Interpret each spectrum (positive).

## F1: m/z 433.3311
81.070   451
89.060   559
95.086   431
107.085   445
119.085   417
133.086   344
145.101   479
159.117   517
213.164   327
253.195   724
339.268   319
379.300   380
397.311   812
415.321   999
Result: Level 3: related to the [M+H-2H2O]+ ion of a known compound, CC(CCC(O)CCO)C1CCC2C3C(O)CC4CC(O)CCC4(C)C3CC(O)C12C, with +CH2O (+30.0106 Da). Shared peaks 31, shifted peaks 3. That gives C27H45O4+. The link is tentative. tR 4.5 min.

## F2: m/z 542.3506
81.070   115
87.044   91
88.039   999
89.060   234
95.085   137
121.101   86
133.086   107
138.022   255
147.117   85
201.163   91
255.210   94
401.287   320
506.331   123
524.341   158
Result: C29H52NO6S+; most likely C29H51NO6S as [M+H]+. No structure assigned. (p = 0.96). tR 4.6 min.

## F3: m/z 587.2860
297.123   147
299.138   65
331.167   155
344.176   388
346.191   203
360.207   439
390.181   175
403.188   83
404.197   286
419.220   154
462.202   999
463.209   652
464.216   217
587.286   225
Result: C33H39N4O6+; most likely C33H38N4O6 as [M+H]+. No structure assigned. (p = 0.91). tR 4.6 min.
Chance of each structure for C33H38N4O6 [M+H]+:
C=CC1=C(C)C(=O)NC1=CC1=NC(=Cc2[nH]c(CC3NC(=O)C(CC)=C3C)c(C)c2CCC(=O)O)C(CCC(=O)O)=C1C (in silico): 12%
none of these: 88%

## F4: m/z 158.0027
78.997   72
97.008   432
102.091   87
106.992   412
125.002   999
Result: Unknown. tR 4.7 min.

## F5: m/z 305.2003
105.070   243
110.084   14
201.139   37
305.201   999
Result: Ion formula C21H25N2+; adduct and structure open. (p = 1.00). tR 4.7 min.

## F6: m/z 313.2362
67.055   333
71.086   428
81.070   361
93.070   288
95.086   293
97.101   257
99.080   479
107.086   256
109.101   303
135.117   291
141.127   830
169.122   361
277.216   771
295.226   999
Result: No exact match. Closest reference: FA 18:2;O ([M+H]+ 297.2424), shifted by +15.9949 (+O). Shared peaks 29, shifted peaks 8. Ion C18H33O4+, neutral C18H32O4. The link is tentative. tR 4.7 min.

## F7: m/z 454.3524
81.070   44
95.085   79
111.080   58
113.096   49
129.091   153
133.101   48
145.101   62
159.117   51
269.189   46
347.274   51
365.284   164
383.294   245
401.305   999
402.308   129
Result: C26H48NO5+; most likely C26H44O5 as [M+NH4]+. No structure assigned. (p = 0.93). tR 4.7 min.

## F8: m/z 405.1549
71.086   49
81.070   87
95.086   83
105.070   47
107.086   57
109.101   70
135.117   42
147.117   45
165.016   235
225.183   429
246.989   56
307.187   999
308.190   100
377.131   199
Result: C16H30NaO8S+; most likely C16H30O8S as [M+Na]+. No structure assigned. (p = 0.94). tR 5.0 min.
Chance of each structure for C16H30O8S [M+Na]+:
4-(2-decoxyethoxy)-4-oxo-3-sulfobutanoic acid, CCCCCCCCCCOCCOC(=O)C(CC(=O)O)S(=O)(=O)O: 16%
CCCCCCCCCCOCCOC(=O)CC(C(=O)O)S(=O)(=O)O (in silico): 7%
none of these: 77%

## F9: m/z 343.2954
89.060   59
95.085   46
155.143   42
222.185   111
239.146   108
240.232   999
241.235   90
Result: C19H38N2O3, [M+H]+: Lauramidopropyl betaine or an isomer (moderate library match). CCCCCCCCCCCC(=O)NCCC[N+](C)(C)CC(=O)[O-] Chain, branch and double-bond positions are not determined. tR 5.0 min.

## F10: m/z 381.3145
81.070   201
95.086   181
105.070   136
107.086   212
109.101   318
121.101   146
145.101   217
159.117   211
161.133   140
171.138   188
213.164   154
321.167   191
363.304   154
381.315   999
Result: Ion formula C27H41O+; adduct and structure open. (p = 1.00). tR 5.0 min.

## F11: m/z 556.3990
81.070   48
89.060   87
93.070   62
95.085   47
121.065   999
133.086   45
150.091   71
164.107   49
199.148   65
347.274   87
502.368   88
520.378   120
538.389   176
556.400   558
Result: C34H54NO5+; most likely C34H53NO5 as [M+H]+. No structure assigned. (p = 0.91). tR 5.0 min.

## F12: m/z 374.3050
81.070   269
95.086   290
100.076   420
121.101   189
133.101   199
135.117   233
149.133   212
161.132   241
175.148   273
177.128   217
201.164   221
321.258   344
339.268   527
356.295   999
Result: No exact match. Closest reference: ChenoDeoxyCholic acid, CC(CCC(=O)O)C1CCC2C3C(O)CC4CC(O)CCC4(C)C3CCC12C ([M+H-H2O]+ 375.2894), shifted by -0.9840 (+HN -O). (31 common, 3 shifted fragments) Ion formula C24H40NO2+. Reads as O replaced by NH (such as acid to amide). The formula is firmer than the structure. tR 5.1 min.

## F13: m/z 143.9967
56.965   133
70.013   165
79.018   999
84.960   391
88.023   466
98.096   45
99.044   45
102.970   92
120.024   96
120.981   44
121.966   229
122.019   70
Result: Unassigned. tR 5.1 min.

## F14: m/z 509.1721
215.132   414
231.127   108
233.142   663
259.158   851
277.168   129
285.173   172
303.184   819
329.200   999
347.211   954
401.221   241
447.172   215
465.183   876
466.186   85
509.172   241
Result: Unknown. tR 5.1 min.

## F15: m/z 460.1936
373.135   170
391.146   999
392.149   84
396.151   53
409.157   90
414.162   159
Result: Not annotated. tR 5.1 min.

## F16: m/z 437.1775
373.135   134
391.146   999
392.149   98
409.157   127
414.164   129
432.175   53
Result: Unassigned. tR 5.1 min.

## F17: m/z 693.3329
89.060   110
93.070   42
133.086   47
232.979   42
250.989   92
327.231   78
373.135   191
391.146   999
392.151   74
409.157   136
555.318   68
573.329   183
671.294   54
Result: No annotation. tR 5.2 min.

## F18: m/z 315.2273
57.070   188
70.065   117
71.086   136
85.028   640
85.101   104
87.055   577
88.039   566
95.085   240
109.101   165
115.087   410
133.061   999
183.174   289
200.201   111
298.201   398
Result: C16H31N2O4+; most likely C16H30N2O4 as [M+H]+. No structure assigned. (p = 0.96). tR 5.2 min.

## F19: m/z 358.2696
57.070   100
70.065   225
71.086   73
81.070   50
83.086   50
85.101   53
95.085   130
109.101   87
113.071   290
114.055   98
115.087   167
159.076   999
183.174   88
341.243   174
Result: [M+H]+, C18H35N3O4, CCCCCCCCCCCC(=O)NC(CCCNC(N)=O)C(=O)O, Citrulline-C12:0 [level 2] The spectrum does not place double bonds or branches. tR 5.2 min.

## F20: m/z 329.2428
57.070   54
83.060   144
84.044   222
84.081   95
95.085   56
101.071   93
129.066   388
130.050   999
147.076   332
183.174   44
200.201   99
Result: [M+H]+ of C17H32N2O4; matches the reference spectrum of CCCCCCCCCCCC(=O)NC(CCC(N)=O)C(=O)O. Branching and double-bond position are not determined by this spectrum. tR 5.2 min.

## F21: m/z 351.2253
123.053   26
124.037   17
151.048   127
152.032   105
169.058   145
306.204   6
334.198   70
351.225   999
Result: C17H32N2NaO4+; most likely C17H32N2O4 as [M+Na]+. No structure assigned. (p = 0.99). tR 5.2 min.
Chance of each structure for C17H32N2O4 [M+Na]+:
5-amino-2-(dodecanoylamino)-5-oxopentanoic acid, CCCCCCCCCCCC(=O)NC(CCC(N)=O)C(=O)O: 17%
none of these: 83%

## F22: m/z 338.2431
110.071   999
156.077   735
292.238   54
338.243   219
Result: Level 2: C18H31N3O3 | [M+H]+ | CCCCCCCCCCCC(=O)NC(Cc1c[nH]cn1)C(=O)O The isomer His-C12:0 fits about as well. tR 5.2 min.

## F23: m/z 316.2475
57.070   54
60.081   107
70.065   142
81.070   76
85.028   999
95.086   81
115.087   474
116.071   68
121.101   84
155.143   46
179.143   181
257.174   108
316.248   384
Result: Level 3: CAR 10:0 | C17H33NO4 | [M+H]+. The spectrum gives chain length, not branching or attachment site. tR 5.2 min.

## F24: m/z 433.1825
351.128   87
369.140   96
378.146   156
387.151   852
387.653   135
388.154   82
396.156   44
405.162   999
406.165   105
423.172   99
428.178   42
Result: Not annotated. tR 5.3 min.

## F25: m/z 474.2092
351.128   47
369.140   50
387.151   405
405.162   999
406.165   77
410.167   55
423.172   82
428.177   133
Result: Not annotated. tR 5.3 min.

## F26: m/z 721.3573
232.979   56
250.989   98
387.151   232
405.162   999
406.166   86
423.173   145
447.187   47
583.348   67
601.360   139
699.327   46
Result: Unassigned. tR 5.3 min.

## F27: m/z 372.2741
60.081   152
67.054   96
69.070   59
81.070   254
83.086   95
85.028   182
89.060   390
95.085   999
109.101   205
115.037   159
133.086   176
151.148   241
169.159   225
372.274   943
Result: Ion formula C20H38NO5+; adduct and structure open. (p = 0.94). tR 5.3 min.

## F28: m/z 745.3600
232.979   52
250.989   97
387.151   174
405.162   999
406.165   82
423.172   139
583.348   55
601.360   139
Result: Unknown. tR 5.3 min.

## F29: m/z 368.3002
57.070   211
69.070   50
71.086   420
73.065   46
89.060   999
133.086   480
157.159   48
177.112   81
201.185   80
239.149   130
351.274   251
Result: C18H42NO6+; most likely C18H38O6 as [M+NH4]+. No structure assigned. (p = 1.00). tR 5.4 min.
Chance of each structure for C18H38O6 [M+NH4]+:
3,6,9,12,15-Pentaoxatricosan-1-ol, CCCCCCCCOCCOCCOCCOCCOCCO: 29%
CCC(C)CCCCOCCOCCOCCOCCOCCO: 11%
none of these: 60%

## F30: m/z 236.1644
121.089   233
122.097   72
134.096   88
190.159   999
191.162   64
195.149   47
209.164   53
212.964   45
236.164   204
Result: C14H22NO2+; most likely C14H21NO2 as [M+H]+. No structure assigned. Likely class: Carboxylic acids and derivatives. (p = 0.98). tR 5.4 min.
Chance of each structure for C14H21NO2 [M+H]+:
2-(2,6-dimethylanilino)-4-methylpentanoic acid, Cc1cccc(C)c1NC(CC(C)C)C(=O)O: 11%
2-(3,5-dimethylanilino)-4-methylpentanoic acid, Cc1cc(C)cc(NC(CC(C)C)C(=O)O)c1: 6%
none of these: 83%

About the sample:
Source: Homo sapiens
Acquired on: Q Exactive
Study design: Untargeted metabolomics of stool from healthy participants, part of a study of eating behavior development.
Sample: material: stool; extract: ethanol-water (9:1); method: C18 RP-UHPLC, Q Exactive, positive mode; clinical group: healthy
Data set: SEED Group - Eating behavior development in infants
